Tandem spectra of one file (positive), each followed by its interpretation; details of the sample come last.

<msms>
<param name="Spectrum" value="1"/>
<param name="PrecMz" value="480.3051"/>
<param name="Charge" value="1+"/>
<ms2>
<peak mass_to_charge="57.0702" int="14"/>
<peak mass_to_charge="62.0605" int="213" assignment="C2H8NO+"/>
<peak mass_to_charge="67.0544" int="13"/>
<peak mass_to_charge="69.0702" int="27"/>
<peak mass_to_charge="81.0701" int="18"/>
<peak mass_to_charge="83.0858" int="33"/>
<peak mass_to_charge="86.0967" int="26"/>
<peak mass_to_charge="91.9518" int="37"/>
<peak mass_to_charge="95.0856" int="33"/>
<peak mass_to_charge="97.1016" int="17"/>
<peak mass_to_charge="104.1073" int="83" assignment="C5H14NO+"/>
<peak mass_to_charge="107.0861" int="12"/>
<peak mass_to_charge="109.1017" int="24"/>
<peak mass_to_charge="111.1170" int="11"/>
<peak mass_to_charge="121.1016" int="15"/>
<peak mass_to_charge="135.1172" int="26"/>
<peak mass_to_charge="142.0270" int="12"/>
<peak mass_to_charge="155.0109" int="68" assignment="C3H8O5P+"/>
<peak mass_to_charge="173.0219" int="11"/>
<peak mass_to_charge="181.0260" int="15"/>
<peak mass_to_charge="184.0741" int="21"/>
<peak mass_to_charge="198.0524" int="23"/>
<peak mass_to_charge="216.0635" int="22"/>
<peak mass_to_charge="240.0995" int="15"/>
<peak mass_to_charge="247.2429" int="12"/>
<peak mass_to_charge="265.2538" int="32"/>
<peak mass_to_charge="308.2950" int="92" assignment="C20H38NO+ (loss of C3H9O6P)"/>
<peak mass_to_charge="339.2902" int="999" assignment="C21H39O3+ (loss of C2H8NO4P)"/>
</ms2>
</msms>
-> Lipid LPE 18:1 (C23H46NO7P, [M+H]+); chains and positions are not fixed. Estimated probability 0.95. It comes off at 3.4 min. Energy setting: 27.5.

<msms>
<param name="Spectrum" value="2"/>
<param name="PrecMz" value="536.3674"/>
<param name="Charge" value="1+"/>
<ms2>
<peak mass_to_charge="60.0812" int="26"/>
<peak mass_to_charge="86.0967" int="85" assignment="C5H12N+"/>
<peak mass_to_charge="104.1074" int="775" assignment="C5H14NO+"/>
<peak mass_to_charge="125.0000" int="20"/>
<peak mass_to_charge="184.0740" int="999" assignment="C5H15NO4P+"/>
<peak mass_to_charge="258.1096" int="18"/>
<peak mass_to_charge="353.3057" int="26"/>
<peak mass_to_charge="518.3621" int="67" assignment="C27H53NO6P+ (loss of H2O)"/>
<peak mass_to_charge="536.3729" int="102" assignment="precursor"/>
</ms2>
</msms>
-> C27H55NO7P+; most likely C27H54NO7P as [M+H]+. No structure assigned. Estimated probability 0.97. It comes off at 3.7 min. Energy setting: 27.5.
Candidates for C27H54NO7P [M+H]+, with the chance of each: CCCCCCC1CC1CCCCCCCCCC(=O)OCC(O)COP(=O)([O-])OCC[N+](C)(C)C, p=13%; other, p=87%

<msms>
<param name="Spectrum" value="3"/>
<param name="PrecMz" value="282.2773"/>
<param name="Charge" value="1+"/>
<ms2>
<peak mass_to_charge="55.0547" int="71" assignment="C4H7+"/>
<peak mass_to_charge="57.0704" int="174" assignment="C4H9+"/>
<peak mass_to_charge="69.0702" int="250" assignment="C5H9+"/>
<peak mass_to_charge="71.0858" int="136" assignment="C5H11+"/>
<peak mass_to_charge="81.0702" int="177" assignment="C6H9+"/>
<peak mass_to_charge="83.0858" int="347" assignment="C6H11+ (loss of C12H25NO)"/>
<peak mass_to_charge="85.1015" int="89" assignment="C6H13+ (loss of C12H23NO)"/>
<peak mass_to_charge="95.0858" int="213" assignment="C7H11+ (loss of C11H25NO)"/>
<peak mass_to_charge="97.0652" int="86" assignment="C6H9O+ (loss of C12H27N)"/>
<peak mass_to_charge="97.1015" int="359" assignment="C7H13+ (loss of C11H23NO)"/>
<peak mass_to_charge="100.0760" int="155" assignment="C5H10NO+ (loss of C13H26)"/>
<peak mass_to_charge="107.0859" int="76" assignment="C8H11+ (loss of C10H25NO)"/>
<peak mass_to_charge="109.1016" int="160" assignment="C8H13+ (loss of C10H23NO)"/>
<peak mass_to_charge="111.0809" int="102" assignment="C7H11O+ (loss of C11H25N)"/>
<peak mass_to_charge="111.1172" int="228" assignment="C8H15+ (loss of C10H21NO)"/>
<peak mass_to_charge="114.0918" int="196" assignment="C6H12NO+ (loss of C12H24)"/>
<peak mass_to_charge="121.1016" int="143" assignment="C9H13+ (loss of C9H23NO)"/>
<peak mass_to_charge="123.1172" int="86" assignment="C9H15+ (loss of C9H21NO)"/>
<peak mass_to_charge="125.0964" int="84" assignment="C8H13O+ (loss of C10H23N)"/>
<peak mass_to_charge="128.1074" int="134" assignment="C7H14NO+ (loss of C11H22)"/>
<peak mass_to_charge="135.1172" int="202" assignment="C10H15+ (loss of C8H21NO)"/>
<peak mass_to_charge="139.1122" int="81" assignment="C9H15O+ (loss of C9H21N)"/>
<peak mass_to_charge="142.1231" int="89" assignment="C8H16NO+ (loss of C10H20)"/>
<peak mass_to_charge="149.1330" int="172" assignment="C11H17+ (loss of C7H19NO)"/>
<peak mass_to_charge="163.1487" int="103"/>
<peak mass_to_charge="247.2428" int="362" assignment="C18H31+ (loss of H2O + NH3)"/>
<peak mass_to_charge="265.2533" int="312" assignment="C18H33O+ (loss of NH3)"/>
<peak mass_to_charge="282.2799" int="999" assignment="precursor"/>
</ms2>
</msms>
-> C18H35NO, seen as [M+H]+: FA 18:1 amide. The chain is known only by its carbons and double bonds. It comes off at 4.2 min. Energy setting: 27.5.

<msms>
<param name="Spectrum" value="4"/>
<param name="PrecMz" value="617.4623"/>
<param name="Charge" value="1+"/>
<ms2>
<peak mass_to_charge="86.0969" int="31"/>
<peak mass_to_charge="91.9485" int="13"/>
<peak mass_to_charge="91.9535" int="20"/>
<peak mass_to_charge="104.1076" int="18"/>
<peak mass_to_charge="146.9822" int="16"/>
<peak mass_to_charge="184.0739" int="999" assignment="C5H15NO4P+"/>
<peak mass_to_charge="401.1115" int="11"/>
<peak mass_to_charge="558.1685" int="15"/>
</ms2>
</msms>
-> SM 28:2;O2, C33H65N2O6P, [M+H]+; sphingomyelin by its class-specific fragments. Sum composition; the individual chains are not resolved. It comes off at 4.4 min. Energy setting: 27.5.

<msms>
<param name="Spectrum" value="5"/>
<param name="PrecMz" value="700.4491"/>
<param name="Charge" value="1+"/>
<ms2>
<peak mass_to_charge="86.0968" int="182" assignment="C5H12N+"/>
<peak mass_to_charge="89.0598" int="145"/>
<peak mass_to_charge="91.9485" int="267"/>
<peak mass_to_charge="97.9535" int="128"/>
<peak mass_to_charge="133.0863" int="153"/>
<peak mass_to_charge="134.9649" int="135"/>
<peak mass_to_charge="146.9823" int="311" assignment="C2H5NaO4P+"/>
<peak mass_to_charge="159.1890" int="116"/>
<peak mass_to_charge="242.1202" int="120"/>
<peak mass_to_charge="310.8751" int="114"/>
<peak mass_to_charge="355.3845" int="147"/>
<peak mass_to_charge="469.0498" int="140"/>
<peak mass_to_charge="517.3865" int="999"/>
<peak mass_to_charge="641.3755" int="184" assignment="C32H59NaO9P+ (loss of C3H9N)"/>
</ms2>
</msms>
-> The ion is C35H68NNaO9P+. This ion alone may not settle the call. Estimated probability 0.94. It comes off at 4.5 min. Energy setting: 27.5.

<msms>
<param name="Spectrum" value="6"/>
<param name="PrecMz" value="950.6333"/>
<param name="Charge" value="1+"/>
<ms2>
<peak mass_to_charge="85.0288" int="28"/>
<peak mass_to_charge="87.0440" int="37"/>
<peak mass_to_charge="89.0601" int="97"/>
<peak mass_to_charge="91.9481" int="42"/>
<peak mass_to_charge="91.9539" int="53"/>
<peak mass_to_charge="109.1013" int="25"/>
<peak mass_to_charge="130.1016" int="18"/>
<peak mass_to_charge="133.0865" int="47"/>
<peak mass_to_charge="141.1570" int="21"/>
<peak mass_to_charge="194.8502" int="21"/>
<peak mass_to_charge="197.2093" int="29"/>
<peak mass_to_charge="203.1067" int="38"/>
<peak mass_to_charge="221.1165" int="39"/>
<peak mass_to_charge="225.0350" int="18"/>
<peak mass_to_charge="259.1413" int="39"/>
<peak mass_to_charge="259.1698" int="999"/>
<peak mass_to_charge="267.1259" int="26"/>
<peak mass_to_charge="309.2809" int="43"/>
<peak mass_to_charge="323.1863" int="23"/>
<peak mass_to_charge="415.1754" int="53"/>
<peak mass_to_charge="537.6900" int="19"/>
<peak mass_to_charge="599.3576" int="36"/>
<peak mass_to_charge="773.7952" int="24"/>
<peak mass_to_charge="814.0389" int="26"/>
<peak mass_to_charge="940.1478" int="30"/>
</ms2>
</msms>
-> No annotation. It comes off at 4.7 min. Energy setting: 27.5.

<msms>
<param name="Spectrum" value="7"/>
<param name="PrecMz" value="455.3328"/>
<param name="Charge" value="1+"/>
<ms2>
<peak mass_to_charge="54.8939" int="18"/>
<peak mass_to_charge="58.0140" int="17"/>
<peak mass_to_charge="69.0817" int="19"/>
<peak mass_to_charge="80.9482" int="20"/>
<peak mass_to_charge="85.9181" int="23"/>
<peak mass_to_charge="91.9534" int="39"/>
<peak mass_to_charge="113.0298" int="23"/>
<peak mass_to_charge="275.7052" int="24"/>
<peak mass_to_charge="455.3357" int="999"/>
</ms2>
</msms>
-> No confident match or formula. It comes off at 4.7 min. Energy setting: 27.5.

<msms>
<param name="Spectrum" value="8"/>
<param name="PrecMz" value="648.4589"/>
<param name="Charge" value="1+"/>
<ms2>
<peak mass_to_charge="62.9644" int="19"/>
<peak mass_to_charge="86.0966" int="31"/>
<peak mass_to_charge="91.9499" int="104"/>
<peak mass_to_charge="112.9473" int="21"/>
<peak mass_to_charge="142.9396" int="37"/>
<peak mass_to_charge="164.9209" int="264"/>
<peak mass_to_charge="173.1743" int="29"/>
<peak mass_to_charge="184.0739" int="999" assignment="C5H15NO4P+"/>
<peak mass_to_charge="209.0191" int="25"/>
<peak mass_to_charge="232.9089" int="68"/>
<peak mass_to_charge="309.2238" int="25"/>
<peak mass_to_charge="360.1173" int="26"/>
<peak mass_to_charge="388.2900" int="24"/>
<peak mass_to_charge="464.2998" int="26"/>
<peak mass_to_charge="508.4282" int="40"/>
<peak mass_to_charge="549.4594" int="26"/>
<peak mass_to_charge="556.7969" int="27"/>
</ms2>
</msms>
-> phosphatidylcholine; PC 26:1; C34H66NO8P; [M+H]+. It comes off at 5.1 min. Energy setting: 27.5.

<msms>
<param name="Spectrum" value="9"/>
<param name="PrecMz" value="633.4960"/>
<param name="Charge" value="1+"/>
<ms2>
<peak mass_to_charge="60.0811" int="11"/>
<peak mass_to_charge="86.0968" int="43" assignment="C5H12N+"/>
<peak mass_to_charge="91.9517" int="36"/>
<peak mass_to_charge="184.0740" int="999" assignment="C5H15NO4P+"/>
</ms2>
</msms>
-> C34H70N2O6P+; most likely C34H69N2O6P as [M+H]+. No structure assigned. Likely class: Sphingolipids. Estimated probability 1.00. It comes off at 5.2 min. Energy setting: 27.5.

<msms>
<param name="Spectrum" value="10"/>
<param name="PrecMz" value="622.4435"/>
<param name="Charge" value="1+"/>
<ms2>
<peak mass_to_charge="86.0965" int="24"/>
<peak mass_to_charge="91.9518" int="26"/>
<peak mass_to_charge="125.0002" int="14"/>
<peak mass_to_charge="184.0740" int="999" assignment="C5H15NO4P+"/>
<peak mass_to_charge="185.0775" int="60"/>
<peak mass_to_charge="185.9906" int="13"/>
<peak mass_to_charge="554.3320" int="14"/>
</ms2>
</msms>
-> [M+H]+ of PC 24:0, C32H64NO8P (rule-based lipid annotation). Only the total of carbons and double bonds is known. It comes off at 5.2 min. Energy setting: 27.5.

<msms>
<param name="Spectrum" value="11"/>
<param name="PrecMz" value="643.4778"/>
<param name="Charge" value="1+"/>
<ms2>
<peak mass_to_charge="86.0968" int="302" assignment="C5H12N+"/>
<peak mass_to_charge="91.9501" int="430"/>
<peak mass_to_charge="91.9555" int="170"/>
<peak mass_to_charge="135.0723" int="90"/>
<peak mass_to_charge="146.9827" int="395" assignment="C2H5NaO4P+"/>
<peak mass_to_charge="167.8886" int="96"/>
<peak mass_to_charge="460.4128" int="999"/>
<peak mass_to_charge="584.4088" int="471" assignment="C30H60NNaO6P+ (loss of C3H9N)"/>
</ms2>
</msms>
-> Lipid SM 28:0;O2 (C33H69N2O6P, [M+Na]+); chains and positions are not fixed. Estimated probability 0.92. It comes off at 5.2 min. Energy setting: 27.5.

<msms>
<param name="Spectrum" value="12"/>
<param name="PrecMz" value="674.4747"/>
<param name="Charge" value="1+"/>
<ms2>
<peak mass_to_charge="86.0968" int="27"/>
<peak mass_to_charge="91.9532" int="53"/>
<peak mass_to_charge="184.0739" int="999" assignment="C5H15NO4P+"/>
<peak mass_to_charge="238.1129" int="25"/>
<peak mass_to_charge="280.7374" int="21"/>
<peak mass_to_charge="395.6946" int="26"/>
</ms2>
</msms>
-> Lipid: PC 28:2 (C36H68NO8P, [M+H]+). Only the total of carbons and double bonds is known. It comes off at 5.3 min. Energy setting: 27.5.

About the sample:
Source: Mus musculus
Acquired on: Thermo Q Exactive Orbitrap
Medium: linoleic acid-enriched diet
Treatment: vehicle
Material: blood plasma
Sample metadata: chromatography: Reversed phase; Thermo Acclaim C30 (150 x 2.1mm,3um); sample source: Plasma
Study: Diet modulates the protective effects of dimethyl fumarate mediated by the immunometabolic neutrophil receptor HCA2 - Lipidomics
